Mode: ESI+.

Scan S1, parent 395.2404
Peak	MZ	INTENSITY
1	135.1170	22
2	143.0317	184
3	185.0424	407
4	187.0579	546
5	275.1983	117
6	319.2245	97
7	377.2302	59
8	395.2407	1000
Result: Ion C20H36NaO6+, likely [M+Na]+ of C20H36O6; structure open. This ion alone may not settle the call. Retention 1132 s.
Assigned peaks: 135.1170 = C10H15+; 143.0317 = C4H8NaO4+; 185.0424 = C6H10NaO5+; 187.0579 = C6H12NaO5+; 275.1983 = C16H28NaO2+ loss of C4H8O4; 319.2245 = C18H32NaO3+ loss of C2H4O3; 377.2302 = C20H34NaO5+ loss of H2O; 395.2407 = precursor

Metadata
MS platform: Q Exactive HF
Run details: method: LC-HRMS Q Exactive HF, positive mode; material: river surface water; extract: solid-phase extraction (HLB disk), acetonitrile/water 10:90; setting: river, Luxembourg monitoring
Dataset: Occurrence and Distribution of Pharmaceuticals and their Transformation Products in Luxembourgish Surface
